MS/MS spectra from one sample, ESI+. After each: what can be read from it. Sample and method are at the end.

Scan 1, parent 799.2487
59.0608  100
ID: Unassigned.

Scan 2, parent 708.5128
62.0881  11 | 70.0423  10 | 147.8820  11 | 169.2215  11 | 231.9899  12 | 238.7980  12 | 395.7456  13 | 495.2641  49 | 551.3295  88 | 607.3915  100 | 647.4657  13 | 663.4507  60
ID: Unassigned.

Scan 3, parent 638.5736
87.0818  4 | 124.1468  4 | 339.2892  100 "C21H39O3+" | 603.5338  41 "C39H71O4+ loss of H2O + NH3"
ID: Ion C39H76NO5+, likely [M+NH4]+ of C39H72O5; structure open. Class: Glycerolipids.

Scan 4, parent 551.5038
57.0702  9 "C4H9+" | 71.0858  14 "C5H11+" | 76.9990  6 | 83.0856  8 "C6H11+" | 95.0859  23 "C7H11+" | 123.1165  11 "C9H15+" | 137.1333  6 "C10H17+" | 185.0926  7 | 239.2384  13 | 342.7682  6 | 376.7457  7 | 551.5046  100 "precursor"
ID: Composition C35H67O4+; not identified further. Class: Glycerolipids.

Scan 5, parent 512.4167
57.0703  10 "C4H9+" | 71.0857  12 "C5H11+" | 83.0533  8 | 85.1015  10 "C6H13+" | 89.0599  84 "C4H9O2+" | 129.0553  9 "C6H9O3+" | 133.0861  100 "C6H13O3+" | 144.0884  8 | 177.1121  36 "C8H17O4+" | 191.7699  10 | 256.2642  18 "C16H34NO+" | 283.2640  20 | 327.2019  88 "C14H31O8+" | 396.7922  35 | 414.8043  18
ID: Ion C26H58NO8+, likely [M+NH4]+ of C26H54O8; structure open. Class: Organooxygen compounds.
Possible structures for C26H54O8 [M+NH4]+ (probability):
- 30% Dodecylheptaglycol, CCCCCCCCCCCCOCCOCCOCCOCCOCCOCCOCCO
- 5% CCCCCCCCCCC(C)OCCOCCOCCOCCOCCOCCOCCO (in silico)
- 65% something else

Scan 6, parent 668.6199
173.9642  4 | 175.9087  5 | 187.1064  4 | 237.0980  5 | 283.2635  100 "C18H35O2+" | 310.0155  4 | 311.2941  95 "C20H39O2+" | 668.6196  56 "precursor"
ID: Composition C41H82NO5+; not identified further.

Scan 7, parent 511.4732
57.0705  68 "C4H9+" | 71.0858  100 "C5H11+" | 85.1014  81 "C6H13+" | 85.8767  4 | 99.1168  10 "C7H15+" | 101.0601  22 "C5H9O2+" | 110.0264  5 | 111.0441  37 "C6H7O2+" | 116.0803  5 | 129.0549  79 "C6H9O3+" | 147.0656  8 "C6H11O4+" | 171.1019  7 "C9H15O3+" | 271.7938  5 | 272.8143  6 | 311.2571  11 | 338.7770  6
ID: Composition C32H63O4+; not identified further. Class: Fatty Acyls.

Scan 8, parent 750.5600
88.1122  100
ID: Unassigned.

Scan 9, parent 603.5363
66.0683  5 | 69.0704  6 "C5H9+" | 81.0701  9 "C6H9+" | 83.0856  7 "C6H11+" | 95.0859  24 "C7H11+" | 97.1016  13 "C7H13+" | 109.1009  18 "C8H13+" | 121.1017  9 "C9H13+" | 135.1166  7 "C10H15+" | 247.7225  6 | 248.7207  7 | 265.2534  14 "C18H33O+" | 378.4471  7 | 400.8502  7 | 406.8137  12 | 603.5380  100 "precursor"
ID: Ion C39H71O4+, likely [M+H-H2O]+ of C39H72O5; structure open. Class: Glycerolipids.

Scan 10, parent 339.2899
55.0545  5 "C4H7+" | 57.0702  19 "C4H9+" | 67.0546  6 "C5H7+" | 69.0701  27 "C5H9+" | 71.0857  10 "C5H11+" | 81.0701  17 "C6H9+" | 83.0857  29 "C6H11+" | 85.1013  7 "C6H13+" | 95.0856  20 "C7H11+" | 97.1013  26 "C7H13+" | 98.1049  6 | 109.1016  6 "C8H13+" | 111.1171  21 "C8H15+" | 121.1011  21 "C9H13+" | 123.1174  6 "C9H15+" | 135.1169  9 "C10H15+" | 136.1205  7 | 149.1328  18 "C11H17+" | 265.2509  6 | 304.3075  9 | 322.3189  22 | 339.2898  100 "precursor"
ID: Composition C21H39O3+; not identified further. Class: Glycerolipids. Possibly formed in the source.

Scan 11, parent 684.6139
59.0497  15 "C3H7O+" | 90.8834  10 | 160.2029  11 | 365.7137  13 | 392.0098  12 | 411.3510  15 | 439.3809  48 | 467.4079  100 | 486.4258  11
ID: Lipid: TG 38:0 (C41H78O6, [M+NH4]+).

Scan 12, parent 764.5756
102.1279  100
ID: No annotation.

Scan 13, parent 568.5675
109.9576  3 | 177.8867  3 | 219.8639  3 | 284.2958  15 "C18H38NO+" | 311.2953  12 "C20H39O2+" | 312.3274  11 "C20H42NO+" | 445.4596  4 | 568.5671  100 "precursor"
ID: Composition C36H74NO3+; not identified further.

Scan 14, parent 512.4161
59.0606  8 | 65.0504  8 | 71.0862  9 "C5H11+" | 89.0598  82 "C4H9O2+" | 98.0750  8 | 133.0861  100 "C6H13O3+" | 177.1125  41 "C8H17O4+" | 187.0178  9 | 239.1487  10 "C10H23O6+" | 283.2627  17 | 292.7541  10 | 327.2025  62 "C14H31O8+" | 347.9113  9 | 396.7960  17 | 411.3200  11
ID: Ion C26H58NO8+, likely [M+NH4]+ of C26H54O8; structure open. Class: Organooxygen compounds.
Possible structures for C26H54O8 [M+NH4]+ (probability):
- 30% Dodecylheptaglycol, CCCCCCCCCCCCOCCOCCOCCOCCOCCOCCOCCO
- 5% CCCCCCCCCCC(C)OCCOCCOCCOCCOCCOCCOCCO (in silico)
- 65% something else

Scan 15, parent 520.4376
57.0704  9 "C4H9+" | 71.0859  5 "C5H11+" | 85.1014  4 | 149.0601  5 "C9H9O2+" | 177.0548  100 "C10H9O3+" | 195.0654  10 "C10H11O4+" | 233.1177  13 "C14H17O3+"
ID: Ion C32H58NO4+, likely [M+NH4]+ of C32H54O4; structure open.

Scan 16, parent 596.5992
223.0135  4 | 288.2598  4 | 311.2946  20 "C20H39O2+" | 312.3260  17 "C20H42NO+" | 503.4120  4 | 596.5982  100 "precursor"
ID: Composition C38H78NO3+; not identified further. Class: Fatty Acyls.

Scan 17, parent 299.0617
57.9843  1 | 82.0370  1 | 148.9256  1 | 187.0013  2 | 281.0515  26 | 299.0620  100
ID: No annotation.

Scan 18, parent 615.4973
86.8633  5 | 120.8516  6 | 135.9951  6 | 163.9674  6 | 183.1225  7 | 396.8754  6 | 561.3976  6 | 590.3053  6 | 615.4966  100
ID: No confident match or formula.

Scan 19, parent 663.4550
439.2040  13 "C26H32O4P+" | 495.2663  100 "C30H40O4P+" | 551.3291  89 "C34H48O4P+" | 552.3323  4 | 607.3916  46 "C38H56O4P+ loss of C4H8" | 663.4553  10 "precursor"
ID: Level 2: Tris(2,4-di-tert-butylphenyl)phosphate | C42H63O4P | [M+H]+ | CC(C)(C)c1ccc(OP(=O)(Oc2ccc(C(C)(C)C)cc2C(C)(C)C)Oc2ccc(C(C)(C)C)cc2C(C)(C)C)c(C(C)(C)C)c1 A positional isomer or stereoisomer could give the same spectrum.

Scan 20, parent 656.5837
57.0703  8 "C4H9+" | 162.0624  6 | 291.1409  7 | 383.3162  100 "C23H43O4+" | 411.3484  7 "C25H47O4+" | 523.4705  7 | 551.5015  35
ID: Level 3: TG 36:0 | C39H74O6 | [M+NH4]+.

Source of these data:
Sample origin: Homo sapiens
Acquired on: Thermo Q Exactive Orbitrap
Material: LNCaP AI cells
Extract: butanol-methanol (1:1)
Method: positive polarity, reversed-phase C18
Sample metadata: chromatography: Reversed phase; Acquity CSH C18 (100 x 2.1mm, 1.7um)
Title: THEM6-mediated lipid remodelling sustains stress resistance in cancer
